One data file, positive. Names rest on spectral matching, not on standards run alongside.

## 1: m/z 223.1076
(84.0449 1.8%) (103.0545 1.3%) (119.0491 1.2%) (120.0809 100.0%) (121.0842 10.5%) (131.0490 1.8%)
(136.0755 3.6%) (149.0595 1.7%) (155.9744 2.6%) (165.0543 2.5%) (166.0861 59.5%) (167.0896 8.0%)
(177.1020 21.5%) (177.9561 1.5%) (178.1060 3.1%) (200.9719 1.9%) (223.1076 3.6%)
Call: [M+H]+ of Glycyl-L-phenylalanine (C11H14N2O3); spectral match. NCC(=O)NC(Cc1ccccc1)C(=O)O Isomers are not excluded. Compound class: Organic acids and derivatives / Carboxylic acids and derivatives. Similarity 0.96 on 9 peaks. Retention 56 s.
Peak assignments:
  m/z 223.1076 precursor
  m/z 177.1020 C10H13N2O+ (loss of CH2O2)
  m/z 166.0861 C9H12NO2+ (*NC(Cc1ccccc1)C(=O)O)
  m/z 165.0543 C9H9O3+ (loss of C2H6N2)
  m/z 149.0595 C9H9O2+ (*C(Cc1ccccc1)C(=O)O)
  m/z 131.0490 C9H7O+ (loss of C2H8N2O2)
  m/z 120.0809 C8H10N+ phenylalanine immonium
  m/z 119.0491 C8H7O+
  m/z 103.0545 C8H7+

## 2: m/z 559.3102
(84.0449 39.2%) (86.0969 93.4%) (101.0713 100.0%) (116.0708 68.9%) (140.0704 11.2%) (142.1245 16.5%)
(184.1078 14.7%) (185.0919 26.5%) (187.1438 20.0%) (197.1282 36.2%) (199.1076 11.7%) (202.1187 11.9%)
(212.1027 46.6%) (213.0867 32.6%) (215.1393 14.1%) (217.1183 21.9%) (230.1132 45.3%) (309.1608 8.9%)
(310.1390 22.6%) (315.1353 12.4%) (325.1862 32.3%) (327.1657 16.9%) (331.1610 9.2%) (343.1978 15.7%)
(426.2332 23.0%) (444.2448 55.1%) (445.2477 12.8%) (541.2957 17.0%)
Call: Ion C24H43N6O9+, likely [M+H]+ of C24H42N6O9; structure open. Class: Polypeptides. Estimated probability 0.98. Retention 57 s.
Peak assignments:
  m/z 444.2448 C19H34N5O7+
  m/z 426.2332 C19H32N5O6+
  m/z 343.1978 C15H27N4O5+
  m/z 331.1610 C13H23N4O6+
  m/z 310.1390 C14H20N3O5+
  m/z 230.1132 C9H16N3O4+
  m/z 217.1183 C9H17N2O4+
  m/z 215.1393 C10H19N2O3+
  m/z 213.0867 C9H13N2O4+
  m/z 212.1027 C9H14N3O3+
  m/z 202.1187 C8H16N3O3+
  m/z 199.1076 C9H15N2O3+
  m/z 197.1282 C10H17N2O2+
  m/z 187.1438 C9H19N2O2+
  m/z 185.0919 C8H13N2O3+
  m/z 184.1078 C8H14N3O2+
  m/z 140.0704 C7H10NO2+
  m/z 116.0708 C5H10NO2+
  m/z 101.0713 C4H9N2O+
  m/z 86.0969 C5H12N+
  m/z 84.0449 C4H6NO+

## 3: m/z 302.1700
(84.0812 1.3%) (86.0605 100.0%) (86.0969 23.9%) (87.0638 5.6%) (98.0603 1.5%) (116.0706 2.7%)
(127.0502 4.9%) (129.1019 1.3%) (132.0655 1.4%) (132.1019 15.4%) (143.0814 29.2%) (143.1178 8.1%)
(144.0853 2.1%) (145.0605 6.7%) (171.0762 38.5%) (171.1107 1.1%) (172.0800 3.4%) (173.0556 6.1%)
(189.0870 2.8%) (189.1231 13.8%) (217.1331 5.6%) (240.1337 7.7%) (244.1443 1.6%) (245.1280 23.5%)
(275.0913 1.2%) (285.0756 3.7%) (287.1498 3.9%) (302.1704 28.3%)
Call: Ion C13H24N3O5+, likely [M+H]+ of C13H23N3O5; structure open. Class: Carboxylic acids and derivatives. Estimated probability 0.96. Retention 58 s.
Structure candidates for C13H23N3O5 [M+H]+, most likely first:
  CC(C)CC(NC(=O)CNC(=O)C1CC(O)CN1)C(=O)O (in silico), p=0.10
  CCC(C)C(NC(=O)CNC(=O)C1CC(O)CN1)C(=O)O (in silico), p=0.06
  not listed, p=0.84
Peak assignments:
  m/z 302.1704 precursor
  m/z 240.1337 C11H18N3O3+ (loss of C2H6O2)
  m/z 189.1231 C8H17N2O3+
  m/z 173.0556 C6H9N2O4+
  m/z 171.0762 C7H11N2O3+
  m/z 145.0605 C5H9N2O3+
  m/z 143.1178 C7H15N2O+
  m/z 143.0814 C6H11N2O2+
  m/z 132.1019 C6H14NO2+
  m/z 127.0502 C5H7N2O2+
  m/z 86.0969 C5H12N+
  m/z 86.0605 C4H8NO+

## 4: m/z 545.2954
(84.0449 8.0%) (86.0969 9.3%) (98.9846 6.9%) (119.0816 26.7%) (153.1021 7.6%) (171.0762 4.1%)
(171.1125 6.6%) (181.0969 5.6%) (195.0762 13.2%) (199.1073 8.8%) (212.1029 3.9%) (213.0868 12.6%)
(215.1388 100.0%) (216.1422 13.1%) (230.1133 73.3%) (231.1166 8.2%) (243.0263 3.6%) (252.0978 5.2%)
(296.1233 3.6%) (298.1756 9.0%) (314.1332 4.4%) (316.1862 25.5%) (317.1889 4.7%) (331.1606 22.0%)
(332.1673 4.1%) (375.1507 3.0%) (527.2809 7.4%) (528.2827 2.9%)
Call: Ion C23H41N6O9+, likely [M+H]+ of C23H40N6O9; structure open. Class: Carboxylic acids and derivatives. Estimated probability 0.98. Retention 59 s.
Structure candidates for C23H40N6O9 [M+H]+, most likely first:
  CC(C)C(NC(=O)C1CCCN1C(=O)C(NC(=O)C(CCC(N)=O)NC(=O)C(N)C(C)O)C(C)O)C(=O)O (in silico), p=0.22
  not listed, p=0.78
Peak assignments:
  m/z 527.2809 C23H39N6O8+ (loss of H2O)
  m/z 332.1673 C10H26N3O9+
  m/z 331.1606 C13H23N4O6+
  m/z 316.1862 C14H26N3O5+
  m/z 298.1756 C14H24N3O4+
  m/z 252.0978 C11H14N3O4+
  m/z 230.1133 C9H16N3O4+
  m/z 215.1388 C10H19N2O3+
  m/z 213.0868 C9H13N2O4+
  m/z 199.1073 C9H15N2O3+
  m/z 195.0762 C9H11N2O3+
  m/z 181.0969 C9H13N2O2+
  m/z 171.1125 C8H15N2O2+
  m/z 171.0762 C7H11N2O3+
  m/z 153.1021 C8H13N2O+
  m/z 119.0816 C4H11N2O2+
  m/z 86.0969 C5H12N+
  m/z 84.0449 C4H6NO+

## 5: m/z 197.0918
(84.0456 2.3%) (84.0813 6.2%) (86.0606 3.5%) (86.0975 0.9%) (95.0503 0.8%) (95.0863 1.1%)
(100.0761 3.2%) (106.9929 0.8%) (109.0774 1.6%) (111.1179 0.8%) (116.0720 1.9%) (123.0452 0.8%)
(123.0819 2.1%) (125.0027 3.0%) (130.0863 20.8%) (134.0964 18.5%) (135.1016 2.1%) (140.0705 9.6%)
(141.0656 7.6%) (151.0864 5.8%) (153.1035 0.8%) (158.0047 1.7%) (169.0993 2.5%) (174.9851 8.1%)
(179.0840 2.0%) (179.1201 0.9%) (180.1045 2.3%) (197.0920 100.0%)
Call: The ion is C9H13N2O3+. Estimated probability 0.99. Retention 59 s.
Peak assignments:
  m/z 197.0920 precursor
  m/z 151.0864 C8H11N2O+ (loss of CH2O2)
  m/z 141.0656 C6H9N2O2+ (loss of C3H4O)
  m/z 140.0705 C7H10NO2+ (loss of C2H3NO)
  m/z 130.0863 C6H12NO2+ (loss of C3HNO)
  m/z 100.0761 C5H10NO+ (loss of C4H3NO2)
  m/z 95.0863 C7H11+
  m/z 86.0606 C4H8NO+
  m/z 84.0813 C5H10N+

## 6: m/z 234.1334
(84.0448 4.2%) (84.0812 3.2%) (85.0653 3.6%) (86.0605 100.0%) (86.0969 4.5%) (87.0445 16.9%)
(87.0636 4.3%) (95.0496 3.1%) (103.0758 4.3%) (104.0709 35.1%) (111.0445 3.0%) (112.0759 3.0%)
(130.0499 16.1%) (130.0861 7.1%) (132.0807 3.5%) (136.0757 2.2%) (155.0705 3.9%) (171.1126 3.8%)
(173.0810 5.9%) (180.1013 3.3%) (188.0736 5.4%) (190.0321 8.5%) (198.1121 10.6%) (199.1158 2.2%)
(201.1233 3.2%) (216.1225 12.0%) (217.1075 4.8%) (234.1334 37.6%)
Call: Formula C10H19NO5, ion [M+H]+. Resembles Hopantenic acid (CC(C)(CO)C(O)C(=O)NCCCC(=O)O) but not peak for peak; possibly an isomer. Compound class: Organic acids and derivatives > Carboxylic acids and derivatives. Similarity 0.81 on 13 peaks. Retention 60 s.
Peak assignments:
  m/z 234.1334 precursor
  m/z 216.1225 C10H18NO4+ (loss of H2O)
  m/z 198.1121 C10H16NO3+ (loss of 2 H2O)
  m/z 180.1013 C10H14NO2+ (loss of 3 H2O)
  m/z 130.0861 C6H12NO2+
  m/z 130.0499 C5H8NO3+
  m/z 112.0759 C6H10NO+
  m/z 104.0709 C4H10NO2+
  m/z 103.0758 C5H11O2+
  m/z 95.0496 C6H7O+
  m/z 87.0445 C4H7O2+
  m/z 86.0605 C4H8NO+
  m/z 85.0653 C5H9O+
  m/z 84.0448 C4H6NO+

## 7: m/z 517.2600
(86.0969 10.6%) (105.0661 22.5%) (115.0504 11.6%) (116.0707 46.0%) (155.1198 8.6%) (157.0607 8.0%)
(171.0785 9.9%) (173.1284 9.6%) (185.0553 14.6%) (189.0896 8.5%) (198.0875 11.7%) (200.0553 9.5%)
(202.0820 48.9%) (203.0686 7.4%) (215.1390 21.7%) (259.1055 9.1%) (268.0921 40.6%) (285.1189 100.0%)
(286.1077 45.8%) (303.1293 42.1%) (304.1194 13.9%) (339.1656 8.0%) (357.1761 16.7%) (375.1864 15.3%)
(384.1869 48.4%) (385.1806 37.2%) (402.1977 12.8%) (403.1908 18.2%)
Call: Ion C21H37N6O9+, likely [M+H]+ of C21H36N6O9; structure open. Class: Carboxylic acids and derivatives. Estimated probability 0.95. Retention 60 s.
Peak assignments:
  m/z 402.1977 C16H28N5O7+
  m/z 384.1869 C16H26N5O6+
  m/z 375.1864 C15H27N4O7+
  m/z 357.1761 C15H25N4O6+
  m/z 303.1293 C11H19N4O6+
  m/z 268.0921 C11H14N3O5+
  m/z 215.1390 C10H19N2O3+
  m/z 202.0820 C7H12N3O4+
  m/z 200.0553 C8H10NO5+
  m/z 198.0875 C8H12N3O3+
  m/z 185.0553 C7H9N2O4+
  m/z 173.1284 C8H17N2O2+
  m/z 157.0607 C6H9N2O3+
  m/z 116.0707 C5H10NO2+
  m/z 115.0504 C4H7N2O2+
  m/z 105.0661 C3H9N2O2+
  m/z 86.0969 C5H12N+

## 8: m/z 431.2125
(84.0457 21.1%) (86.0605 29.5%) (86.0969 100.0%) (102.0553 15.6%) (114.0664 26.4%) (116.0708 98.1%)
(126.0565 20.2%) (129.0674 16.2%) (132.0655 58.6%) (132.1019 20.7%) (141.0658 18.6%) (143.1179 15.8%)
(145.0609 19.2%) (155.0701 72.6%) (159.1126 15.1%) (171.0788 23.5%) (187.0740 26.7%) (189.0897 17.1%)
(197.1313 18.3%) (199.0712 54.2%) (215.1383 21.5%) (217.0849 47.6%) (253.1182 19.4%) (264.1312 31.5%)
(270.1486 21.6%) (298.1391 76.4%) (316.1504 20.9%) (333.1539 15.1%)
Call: Ion C18H31N4O8+, likely [M+H]+ of C18H30N4O8; structure open. Estimated probability 0.96. Retention 62 s.
Peak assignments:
  m/z 333.1539 C15H25O8+ (loss of C3H6N4)
  m/z 316.1504 C13H22N3O6+
  m/z 298.1391 C13H20N3O5+
  m/z 270.1486 C17H20NO2+
  m/z 253.1182 C12H17N2O4+
  m/z 217.0849 C11H11N3O2+•
  m/z 215.1383 C10H19N2O3+
  m/z 199.0712 C8H11N2O4+
  m/z 189.0897 C10H11N3O+•
  m/z 187.0740 C10H9N3O+•
  m/z 171.0788 C10H9N3+•
  m/z 159.1126 C7H15N2O2+
  m/z 155.0701 C8H11O3+
  m/z 145.0609 C5H9N2O3+
  m/z 143.1179 C7H15N2O+
  m/z 141.0658 C6H9N2O2+
  m/z 132.1019 C6H14NO2+
  m/z 132.0655 C5H10NO3+
  m/z 116.0708 C5H10NO2+
  m/z 114.0664 C4H8N3O+
  m/z 102.0553 C4H8NO2+
  m/z 86.0969 C5H12N+
  m/z 86.0605 C4H8NO+

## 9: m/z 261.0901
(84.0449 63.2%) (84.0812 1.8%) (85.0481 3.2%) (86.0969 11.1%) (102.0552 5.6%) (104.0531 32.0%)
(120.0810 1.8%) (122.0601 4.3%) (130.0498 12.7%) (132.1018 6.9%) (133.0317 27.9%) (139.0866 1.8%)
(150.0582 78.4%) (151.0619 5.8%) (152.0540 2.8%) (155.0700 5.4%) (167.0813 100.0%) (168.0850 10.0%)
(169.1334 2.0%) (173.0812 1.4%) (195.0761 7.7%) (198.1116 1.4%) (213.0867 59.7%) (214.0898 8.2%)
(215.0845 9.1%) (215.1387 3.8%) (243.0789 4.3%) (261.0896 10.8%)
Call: [M+H]+ of PyroGlu-Met (C10H16N2O4S); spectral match. CSCCC(NC(=O)C1CCC(=O)N1)C(=O)O Isomers are not excluded. Class: Organic acids and derivatives > Carboxylic acids and derivatives. Retention 63 s.
Peak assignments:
  m/z 261.0896 precursor
  m/z 243.0789 C10H15N2O3S+ (loss of H2O)
  m/z 215.0845 C9H15N2O2S+ (loss of CH2O2)
  m/z 213.0867 C9H13N2O4+ (loss of CH4S)
  m/z 198.1116 C10H16NO3+ (loss of HNOS)
  m/z 195.0761 C9H11N2O3+ (loss of CH6OS)
  m/z 173.0812 C8H13O4+ (loss of C2H4N2S)
  m/z 169.1334 C9H17N2O+ (loss of CO3S)
  m/z 167.0813 C8H11N2O2+ (loss of C2H6O2S)
  m/z 155.0700 C8H11O3+
  m/z 150.0582 C5H12NO2S+ (*NC(CCSC)C(=O)O)
  m/z 139.0866 C7H11N2O+
  m/z 133.0317 C5H9O2S+ (*C(CCSC)C(=O)O)
  m/z 132.1018 C6H14NO2+
  m/z 130.0498 C5H8NO3+
  m/z 122.0601 C7H8NO+
  m/z 120.0810 C8H10N+
  m/z 104.0531 C4H10NS+
  m/z 102.0552 C4H8NO2+
  m/z 86.0969 C5H12N+
  m/z 84.0812 C5H10N+
  m/z 84.0449 C4H6NO+ (*C1CCC(=O)N1)

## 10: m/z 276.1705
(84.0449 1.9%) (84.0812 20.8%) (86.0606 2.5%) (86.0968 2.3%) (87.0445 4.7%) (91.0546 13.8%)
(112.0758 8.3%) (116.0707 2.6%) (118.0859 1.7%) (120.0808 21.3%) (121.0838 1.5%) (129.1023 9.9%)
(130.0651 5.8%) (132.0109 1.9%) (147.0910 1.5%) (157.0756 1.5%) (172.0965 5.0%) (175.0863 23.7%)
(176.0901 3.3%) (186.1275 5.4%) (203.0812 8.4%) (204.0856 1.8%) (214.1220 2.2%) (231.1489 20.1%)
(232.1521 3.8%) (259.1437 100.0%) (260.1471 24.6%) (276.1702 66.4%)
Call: The ion is C15H22N3O2+. Class: Carboxylic acids and derivatives. Estimated probability 1.00. Retention 63 s.
Structure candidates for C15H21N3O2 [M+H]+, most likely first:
  3-(4-aminobutyl)-6-benzylpiperazine-2,5-dione, NCCCCC1NC(=O)C(Cc2ccccc2)NC1=O, p=0.41
  not listed, p=0.59
Peak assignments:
  m/z 276.1702 precursor
  m/z 259.1437 C15H19N2O2+ (loss of NH3)
  m/z 231.1489 C14H19N2O+ (loss of CH3NO)
  m/z 203.0812 C11H11N2O2+ (loss of C4H11N)
  m/z 186.1275 C13H16N+ (loss of C2H6N2O2)
  m/z 175.0863 C10H11N2O+
  m/z 130.0651 C9H8N+
  m/z 129.1023 C6H13N2O+
  m/z 120.0808 C8H10N+
  m/z 112.0758 C6H10NO+
  m/z 91.0546 C7H7+
  m/z 87.0445 C4H7O2+
  m/z 84.0812 C5H10N+

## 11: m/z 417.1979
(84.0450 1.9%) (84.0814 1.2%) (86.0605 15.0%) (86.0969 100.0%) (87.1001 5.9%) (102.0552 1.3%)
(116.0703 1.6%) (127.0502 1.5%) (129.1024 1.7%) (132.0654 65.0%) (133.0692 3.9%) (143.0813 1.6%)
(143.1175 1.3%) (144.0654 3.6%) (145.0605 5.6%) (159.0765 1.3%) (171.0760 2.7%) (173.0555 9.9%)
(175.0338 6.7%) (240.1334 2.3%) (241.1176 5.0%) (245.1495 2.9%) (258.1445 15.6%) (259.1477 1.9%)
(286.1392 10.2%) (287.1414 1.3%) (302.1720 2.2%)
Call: Ion C17H29N4O8+, likely [M+H]+ of C17H28N4O8; structure open. Class: Carboxylic acids and derivatives. Estimated probability 0.99. Retention 64 s.
Structure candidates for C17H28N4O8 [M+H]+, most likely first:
  CCC(C)C(NC(=O)C(CC(=O)O)NC(=O)CN)C(=O)N1CC(O)CC1C(=O)O (in silico), p=0.07
  CC(C)CC(NC(=O)CNC(=O)C(N)CC(=O)O)C(=O)N1CC(O)CC1C(=O)O (in silico), p=0.07
  CCC(C)C(NC(=O)CNC(=O)C(N)CC(=O)O)C(=O)N1CC(O)CC1C(=O)O (in silico), p=0.04
  not listed, p=0.82
Peak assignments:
  m/z 286.1392 C12H20N3O5+
  m/z 258.1445 C11H20N3O4+
  m/z 241.1176 C11H17N2O4+
  m/z 173.0555 C6H9N2O4+
  m/z 145.0605 C5H9N2O3+
  m/z 132.0654 C5H10NO3+
  m/z 86.0969 C5H12N+
  m/z 86.0605 C4H8NO+

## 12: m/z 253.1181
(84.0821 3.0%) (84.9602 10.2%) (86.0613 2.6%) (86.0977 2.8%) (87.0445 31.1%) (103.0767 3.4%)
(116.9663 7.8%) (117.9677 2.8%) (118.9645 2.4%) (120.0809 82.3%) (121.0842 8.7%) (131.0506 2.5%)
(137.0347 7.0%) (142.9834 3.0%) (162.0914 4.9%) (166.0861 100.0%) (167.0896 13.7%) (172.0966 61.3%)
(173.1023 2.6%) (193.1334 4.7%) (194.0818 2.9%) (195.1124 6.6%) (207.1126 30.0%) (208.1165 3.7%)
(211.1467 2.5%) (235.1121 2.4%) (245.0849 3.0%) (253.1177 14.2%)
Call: The ion is C12H17N2O4+. Class: Carboxylic acids and derivatives. Estimated probability 1.00. Co-elutes with scan 8, which gives this ion as a fragment: possibly formed in the source. Retention 65 s.
Peak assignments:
  m/z 253.1177 precursor
  m/z 207.1126 C11H15N2O2+ (loss of CH2O2)
  m/z 195.1124 C10H15N2O2+ (loss of C2H2O2)
  m/z 172.0966 C8H14NO3+ (loss of C4H3NO)
  m/z 166.0861 C9H12NO2+ (loss of C3H5NO2)
  m/z 162.0914 C10H12NO+ (loss of C2H5NO3)
  m/z 137.0347 C6H5N2O2+
  m/z 120.0809 C8H10N+
  m/z 87.0445 C4H7O2+

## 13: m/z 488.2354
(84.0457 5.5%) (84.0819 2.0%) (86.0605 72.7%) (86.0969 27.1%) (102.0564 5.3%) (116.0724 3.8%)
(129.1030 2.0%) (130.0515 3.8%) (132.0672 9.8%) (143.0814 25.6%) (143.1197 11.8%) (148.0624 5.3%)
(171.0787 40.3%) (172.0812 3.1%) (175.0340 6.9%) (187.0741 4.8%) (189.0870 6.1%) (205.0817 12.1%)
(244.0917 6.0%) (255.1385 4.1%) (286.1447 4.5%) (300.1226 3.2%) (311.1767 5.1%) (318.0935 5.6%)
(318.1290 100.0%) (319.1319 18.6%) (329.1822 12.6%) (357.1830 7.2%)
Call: Ion C20H34N5O9+, likely [M+H]+ of C20H33N5O9; structure open. Estimated probability 0.91. Retention 65 s.
Peak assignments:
  m/z 329.1822 C14H25N4O5+
  m/z 318.1290 C12H20N3O7+
  m/z 318.0935 C11H16N3O8+
  m/z 311.1767 C19H23N2O2+
  m/z 286.1447 C17H20NO3+
  m/z 255.1385 C17H19O2+
  m/z 205.0817 C7H13N2O5+
  m/z 189.0870 C7H13N2O4+
  m/z 171.0787 C10H9N3+•
  m/z 148.0624 C6H6N5+
  m/z 143.0814 C6H11N2O2+
  m/z 86.0969 C5H12N+
  m/z 86.0605 C4H8NO+

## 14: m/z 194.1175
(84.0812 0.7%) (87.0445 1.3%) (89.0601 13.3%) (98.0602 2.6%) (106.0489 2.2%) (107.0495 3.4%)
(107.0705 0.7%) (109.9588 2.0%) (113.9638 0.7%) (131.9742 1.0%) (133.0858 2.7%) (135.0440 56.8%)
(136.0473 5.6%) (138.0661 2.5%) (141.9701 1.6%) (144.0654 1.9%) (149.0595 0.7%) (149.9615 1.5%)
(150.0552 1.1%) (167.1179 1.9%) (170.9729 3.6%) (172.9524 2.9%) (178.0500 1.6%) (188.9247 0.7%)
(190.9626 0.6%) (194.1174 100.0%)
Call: The ion is C11H16NO2+. Estimated probability 0.99. Retention 66 s.
Peak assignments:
  m/z 194.1174 precursor
  m/z 135.0440 C8H7O2+ (loss of C3H9N)
  m/z 107.0495 C7H7O+ (loss of C4H9NO)
  m/z 98.0602 C5H8NO+ (loss of C6H8O)

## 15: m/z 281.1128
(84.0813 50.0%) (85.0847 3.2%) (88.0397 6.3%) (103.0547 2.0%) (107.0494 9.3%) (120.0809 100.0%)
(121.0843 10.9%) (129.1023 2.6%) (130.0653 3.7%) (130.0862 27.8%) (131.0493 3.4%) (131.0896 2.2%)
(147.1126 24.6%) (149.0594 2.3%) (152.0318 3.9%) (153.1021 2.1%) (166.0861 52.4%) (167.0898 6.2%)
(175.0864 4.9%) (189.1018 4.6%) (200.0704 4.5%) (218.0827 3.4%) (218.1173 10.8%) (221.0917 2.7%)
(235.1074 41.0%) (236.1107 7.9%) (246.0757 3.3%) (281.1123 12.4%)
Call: Formula C13H16N2O5, ion [M+H]+. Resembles Asp-Phe (NC(CC(=O)O)C(O)=NC(Cc1ccccc1)C(=O)O) but not peak for peak; possibly an isomer. Compound class: Carboxylic acids and derivatives. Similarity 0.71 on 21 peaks. Retention 69 s.
Peak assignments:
  m/z 281.1123 precursor
  m/z 246.0757 C13H12NO4+ (loss of H2O + NH3)
  m/z 235.1074 C12H15N2O3+ (loss of CH2O2)
  m/z 221.0917 C11H13N2O3+ (loss of C2H4O2)
  m/z 200.0704 C12H10NO2+ (loss of CH7NO3)
  m/z 189.1018 C11H13N2O+ (loss of C2H4O4)
  m/z 175.0864 C10H11N2O+
  m/z 166.0861 C9H12NO2+
  m/z 149.0594 C9H9O2+
  m/z 131.0493 C9H7O+
  m/z 130.0653 C9H8N+
  m/z 120.0809 C8H10N+
  m/z 107.0494 C7H7O+
  m/z 103.0547 C8H7+
  m/z 88.0397 C3H6NO2+

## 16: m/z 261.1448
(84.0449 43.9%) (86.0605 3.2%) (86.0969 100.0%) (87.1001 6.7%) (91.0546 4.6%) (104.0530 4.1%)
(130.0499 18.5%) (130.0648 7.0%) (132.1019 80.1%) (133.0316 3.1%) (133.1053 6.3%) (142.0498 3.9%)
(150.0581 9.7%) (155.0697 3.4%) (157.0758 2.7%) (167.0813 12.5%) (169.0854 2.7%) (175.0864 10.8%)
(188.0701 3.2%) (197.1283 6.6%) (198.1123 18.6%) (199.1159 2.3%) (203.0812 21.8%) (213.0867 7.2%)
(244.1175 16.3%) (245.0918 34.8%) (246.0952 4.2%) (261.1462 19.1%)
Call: Tentative: gamma-Glutamylleucine (C11H20N2O5, [M+H]+), CC(C)CC(N=C(O)CCC(N)C(=O)O)C(=O)O, or a close isomer. Belongs to Carboxylic acids and derivatives. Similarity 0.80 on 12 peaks. Retention 70 s.
Peak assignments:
  m/z 261.1462 precursor
  m/z 244.1175 C11H18NO5+ (loss of NH3)
  m/z 198.1123 C10H16NO3+ (loss of CH5NO2)
  m/z 142.0498 C6H8NO3+
  m/z 132.1019 C6H14NO2+
  m/z 130.0499 C5H8NO3+
  m/z 86.0969 C5H12N+
  m/z 86.0605 C4H8NO+
  m/z 84.0449 C4H6NO+

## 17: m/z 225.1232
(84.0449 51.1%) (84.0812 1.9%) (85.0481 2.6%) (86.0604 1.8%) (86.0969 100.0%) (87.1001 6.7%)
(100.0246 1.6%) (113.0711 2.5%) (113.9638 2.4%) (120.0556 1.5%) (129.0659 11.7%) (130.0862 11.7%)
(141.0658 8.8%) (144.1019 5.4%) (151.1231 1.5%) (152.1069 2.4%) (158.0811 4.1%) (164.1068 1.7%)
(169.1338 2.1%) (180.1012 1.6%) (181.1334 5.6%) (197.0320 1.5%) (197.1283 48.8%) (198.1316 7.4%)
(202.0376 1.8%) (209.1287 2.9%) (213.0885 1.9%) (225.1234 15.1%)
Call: The ion is C11H17N2O3+. Estimated probability 1.00. Retention 71 s.
Structure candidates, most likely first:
  Pyroglutamylleucine, CC(C)CC(NC(=O)C1CCC(=O)N1)C(=O)O as [M+H-H2O]+, p=0.14
  CC(C)CC1NC(=O)C(CCC(=O)O)NC1=O as [M+H-H2O]+, p=0.13
  CC(C)CC1NC(=O)C2CC(=O)CN2C1=O as [M+H]+ (in silico), p=0.03
  not listed, p=0.70
Peak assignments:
  m/z 225.1234 precursor
  m/z 197.1283 C10H17N2O2+ (loss of CO)
  m/z 181.1334 C10H17N2O+ (loss of CO2)
  m/z 158.0811 C7H12NO3+ (loss of C4H5N)
  m/z 144.1019 C7H14NO2+ (loss of C4H3NO)
  m/z 141.0658 C6H9N2O2+ (loss of C5H8O)
  m/z 130.0862 C6H12NO2+ (loss of C5H5NO)
  m/z 129.0659 C5H9N2O2+ (loss of C6H8O)
  m/z 86.0969 C5H12N+
  m/z 84.0449 C4H6NO+

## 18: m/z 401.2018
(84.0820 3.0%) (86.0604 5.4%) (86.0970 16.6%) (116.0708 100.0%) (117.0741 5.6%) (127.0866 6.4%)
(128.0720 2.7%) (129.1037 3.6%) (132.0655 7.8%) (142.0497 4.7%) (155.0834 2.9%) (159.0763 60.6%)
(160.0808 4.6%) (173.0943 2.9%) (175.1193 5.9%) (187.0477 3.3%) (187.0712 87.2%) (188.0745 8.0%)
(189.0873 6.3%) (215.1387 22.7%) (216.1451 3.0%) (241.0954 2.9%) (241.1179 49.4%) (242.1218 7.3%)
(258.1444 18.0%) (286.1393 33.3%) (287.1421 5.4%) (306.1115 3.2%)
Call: Ion C17H29N4O7+, likely [M+H]+ of C17H28N4O7; structure open. Class: Carboxylic acids and derivatives. Estimated probability 0.95. Retention 71 s.
Peak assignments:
  m/z 286.1393 C12H20N3O5+
  m/z 258.1444 C11H20N3O4+
  m/z 241.1179 C11H17N2O4+
  m/z 215.1387 C10H19N2O3+
  m/z 189.0873 C7H13N2O4+
  m/z 187.0712 C7H11N2O4+
  m/z 175.1193 C6H15N4O2+
  m/z 159.0763 C6H11N2O3+
  m/z 142.0497 C6H8NO3+
  m/z 132.0655 C5H10NO3+
  m/z 127.0866 C6H11N2O+
  m/z 116.0708 C5H10NO2+
  m/z 86.0970 C5H12N+
  m/z 86.0604 C4H8NO+

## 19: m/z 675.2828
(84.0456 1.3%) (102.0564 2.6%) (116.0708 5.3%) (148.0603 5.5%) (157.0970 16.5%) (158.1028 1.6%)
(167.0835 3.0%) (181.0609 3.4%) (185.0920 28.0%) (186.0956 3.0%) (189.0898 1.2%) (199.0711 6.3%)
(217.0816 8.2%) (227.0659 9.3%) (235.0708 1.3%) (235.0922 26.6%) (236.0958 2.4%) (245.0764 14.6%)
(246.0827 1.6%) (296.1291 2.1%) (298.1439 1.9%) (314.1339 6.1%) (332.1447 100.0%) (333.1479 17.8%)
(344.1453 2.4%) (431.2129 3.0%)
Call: The ion is C27H43N6O14+. Class: Polypeptides. Estimated probability 0.99. Retention 72 s.
Peak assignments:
  m/z 314.1339 C13H20N3O6+
  m/z 245.0764 C9H13N2O6+
  m/z 235.0922 C8H15N2O6+
  m/z 227.0659 C9H11N2O5+
  m/z 217.0816 C8H13N2O5+
  m/z 199.0711 C8H11N2O4+
  m/z 185.0920 C8H13N2O3+
  m/z 157.0970 C7H13N2O2+
  m/z 148.0603 C5H10NO4+
  m/z 116.0708 C5H10NO2+

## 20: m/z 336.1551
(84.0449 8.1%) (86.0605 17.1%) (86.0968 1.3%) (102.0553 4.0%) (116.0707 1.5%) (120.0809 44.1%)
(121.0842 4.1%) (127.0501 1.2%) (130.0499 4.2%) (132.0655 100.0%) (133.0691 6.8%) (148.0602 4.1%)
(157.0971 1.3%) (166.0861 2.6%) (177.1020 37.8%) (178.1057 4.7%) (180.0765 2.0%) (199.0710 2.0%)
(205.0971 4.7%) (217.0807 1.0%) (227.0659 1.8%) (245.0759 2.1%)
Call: Ion C16H22N3O5+, likely [M+H]+ of C16H21N3O5; structure open. Class: Carboxylic acids and derivatives. Estimated probability 0.98. Retention 73 s.
Structure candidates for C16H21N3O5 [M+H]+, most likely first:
  NCC(=O)NC(Cc1ccccc1)C(=O)N1CC(O)CC1C(=O)O (in silico), p=0.13
  NC(Cc1ccccc1)C(=O)NCC(=O)N1CC(O)CC1C(=O)O (in silico), p=0.08
  not listed, p=0.79
Peak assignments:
  m/z 205.0971 C11H13N2O2+
  m/z 177.1020 C10H13N2O+
  m/z 148.0602 C5H10NO4+
  m/z 132.0655 C5H10NO3+
  m/z 130.0499 C5H8NO3+
  m/z 120.0809 C8H10N+
  m/z 86.0605 C4H8NO+
  m/z 84.0449 C4H6NO+

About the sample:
Source: Rothia sp.
Mass spectrometer: Q-Exactive
Preparation in this study: Methanol extracts of Rothia isolates analysed by non-targeted LC-MS/MS on a Q-Exactive.
This injection: extract: methanol; strain: isolate 4
Title: Rothia Isolates
Keywords: Metabolic profile, Rothia, Valinomycin, non-targeted LC-MS/MS
